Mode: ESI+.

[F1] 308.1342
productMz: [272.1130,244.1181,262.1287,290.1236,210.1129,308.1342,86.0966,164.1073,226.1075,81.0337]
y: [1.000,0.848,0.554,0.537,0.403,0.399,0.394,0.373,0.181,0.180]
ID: Assigned ions: 272.1130 C12H18NO6+, 262.1287 C11H20NO6+, 244.1181 C11H18NO5+. Likely formula C12H21NO8 ([M+H]+, ion C12H22NO8+). Likely class: Carboxylic acids and derivatives. RT = 22 s.
Ranked candidates for C12H21NO8 [M+H]+: CC(C)CC(NC(=O)C1OC(O)C(O)C(O)C1O)C(=O)O (in silico), p=14% | CCC(C)C(NC(=O)C1OC(O)C(O)C(O)C1O)C(=O)O (in silico), p=3% | not listed, p=83%

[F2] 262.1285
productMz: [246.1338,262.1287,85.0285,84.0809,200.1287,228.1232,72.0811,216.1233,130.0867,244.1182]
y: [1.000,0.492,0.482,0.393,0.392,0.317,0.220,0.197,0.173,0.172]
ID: Peaks explained: 200.1287 C10H18NO3+, 85.0285 C4H5O2+, 84.0809 C5H10N+. Lipid: CAR 4:1;O2 (C11H19NO6, [M+H]+). Only the carbons, unsaturation and extra oxygens of the chain are known. May be an in-source fragment of F1. RT = 19 s

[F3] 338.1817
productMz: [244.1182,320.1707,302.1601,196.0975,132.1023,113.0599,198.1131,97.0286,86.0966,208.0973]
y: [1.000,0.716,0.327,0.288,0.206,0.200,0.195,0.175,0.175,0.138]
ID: Assigned ions: 320.1707 C14H26NO7+, 302.1601 C14H24NO6+, 244.1182 C11H18NO5+, 132.1023 C6H14NO2+, 113.0599 C6H9O2+, 97.0286 C5H5O2+. Likely formula C14H27NO8 ([M+H]+, ion C14H28NO8+). RT = 22 s

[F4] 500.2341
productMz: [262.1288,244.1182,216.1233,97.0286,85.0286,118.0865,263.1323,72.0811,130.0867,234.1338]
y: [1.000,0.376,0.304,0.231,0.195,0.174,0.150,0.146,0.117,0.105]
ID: Fragment formulas: 262.1288 C11H20NO6+, 244.1182 C11H18NO5+, 216.1233 C10H18NO4+, 118.0865 C5H12NO2+, 97.0286 C5H5O2+, 85.0286 C4H5O2+. Composition C20H38NO13+; not identified further. RT = 22 s

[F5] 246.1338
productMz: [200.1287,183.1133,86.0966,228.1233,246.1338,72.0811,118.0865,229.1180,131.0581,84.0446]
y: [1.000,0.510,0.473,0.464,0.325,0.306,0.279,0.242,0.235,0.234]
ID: Main product ions: 200.1287 C10H18NO3+, 86.0966 C5H12N+. Composition C11H20NO5+; not identified further. Likely class: Carboxylic acids and derivatives. Possibly an in-source product of F2. RT = 22 s

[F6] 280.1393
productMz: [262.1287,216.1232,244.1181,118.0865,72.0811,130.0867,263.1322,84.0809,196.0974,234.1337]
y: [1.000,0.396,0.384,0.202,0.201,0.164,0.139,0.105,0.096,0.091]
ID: Fragment formulas: 262.1287 C11H20NO6+, 244.1181 C11H18NO5+, 216.1232 C10H18NO4+. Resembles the [M+H]+ spectrum of a known compound (CC(C)(C)C(N)C(=O)OCC(=O)C(O)C(O)C(O)CO, m/z 294.1547); the precursor differs by -CH2. That gives C11H21NO7 ([M+H]+). The formula is firmer than the structure. RT = 17 s

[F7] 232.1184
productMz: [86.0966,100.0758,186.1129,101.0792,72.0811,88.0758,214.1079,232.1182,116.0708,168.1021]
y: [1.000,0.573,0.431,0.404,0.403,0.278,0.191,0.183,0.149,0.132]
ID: Peaks explained: 100.0758 C5H10NO+, 86.0966 C5H12N+. Composition C10H18NO5+; not identified further. Likely class: Carboxylic acids and derivatives. RT = 19 s

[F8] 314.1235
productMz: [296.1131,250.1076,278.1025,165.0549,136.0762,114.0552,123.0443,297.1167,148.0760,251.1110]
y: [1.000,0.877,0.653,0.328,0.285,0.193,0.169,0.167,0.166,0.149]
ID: Peaks explained: 296.1131 C14H18NO6+, 278.1025 C14H16NO5+, 250.1076 C13H16NO4+, 165.0549 C9H9O3+. Likely formula C14H19NO7 ([M+H]+, ion C14H20NO7+). Likely class: Carboxylic acids and derivatives. RT = 22 s.
Ranked candidates for C14H19NO7 [M+H]+: O=C(O)C(Cc1ccc(O)cc1)NCC1(O)OCC(O)C1O (in silico), p=13% | O=C(O)C(Cc1ccc(O)cc1)NCC(=O)C(O)C(O)CO (in silico), p=6% | not listed, p=81%

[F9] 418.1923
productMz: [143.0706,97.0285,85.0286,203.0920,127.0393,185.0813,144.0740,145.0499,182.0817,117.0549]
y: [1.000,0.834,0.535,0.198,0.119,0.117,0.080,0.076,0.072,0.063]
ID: Peaks explained: 203.0920 C9H15O5+, 143.0706 C7H11O3+, 97.0285 C5H5O2+, 85.0286 C4H5O2+. Level 3: related to the [M+NH4]+ ion of Palatinose, OCC1OC(OCC2OC(O)(CO)C(O)C2O)C(O)C(O)C1O, with +C3H6O (+58.0419 Da). Ion C15H32NO12+, neutral C15H28O12. The link is tentative. RT = 19 s

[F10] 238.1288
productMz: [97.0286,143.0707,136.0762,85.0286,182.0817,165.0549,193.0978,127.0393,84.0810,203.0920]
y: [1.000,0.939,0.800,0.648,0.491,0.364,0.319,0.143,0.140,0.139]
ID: Composition C9H20NO6+; not identified further. RT = 24 s

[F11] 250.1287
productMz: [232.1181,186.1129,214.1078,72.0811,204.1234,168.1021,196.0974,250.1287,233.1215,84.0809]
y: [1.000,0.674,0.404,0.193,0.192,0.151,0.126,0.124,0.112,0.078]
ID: Assigned ions: 232.1181 C10H18NO5+, 214.1078 C10H16NO4+, 186.1129 C9H16NO3+, 72.0811 C4H10N+. Likely formula C10H19NO6 ([M+H]+, ion C10H20NO6+). RT = 17 s.
Ranked candidates for C10H19NO6 [M+H]+: CC(C)C(NCC1(O)OCC(O)C1O)C(=O)O (in silico), p=12% | CC(C)C(NCC(=O)C(O)C(O)CO)C(=O)O, p=8% | not listed, p=80%

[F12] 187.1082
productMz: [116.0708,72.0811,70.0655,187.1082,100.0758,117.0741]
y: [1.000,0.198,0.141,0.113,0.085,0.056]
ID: Main product ions: 116.0708 C5H10NO2+, 100.0758 C5H10NO+, 72.0811 C4H10N+, 70.0655 C4H8N+. Likely formula C8H14N2O3 ([M+H]+, ion C8H15N2O3+). Likely class: Carboxylic acids and derivatives. RT = 18 s.
Ranked candidates for C8H14N2O3 [M+H]+: Alanyl-proline, CC(N)C(=O)N1CCCC1C(=O)O, p=47% | 1-[2-(methylamino)acetyl]pyrrolidine-2-carboxylic acid, CNCC(=O)N1CCCC1C(=O)O, p=4% | not listed, p=49%

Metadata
Source: Homo sapiens
Instrument: Q Exactive
Preparation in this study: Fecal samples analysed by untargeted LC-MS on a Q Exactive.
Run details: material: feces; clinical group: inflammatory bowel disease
Dataset: IBD Stool Samples Metabolomics
MassIVE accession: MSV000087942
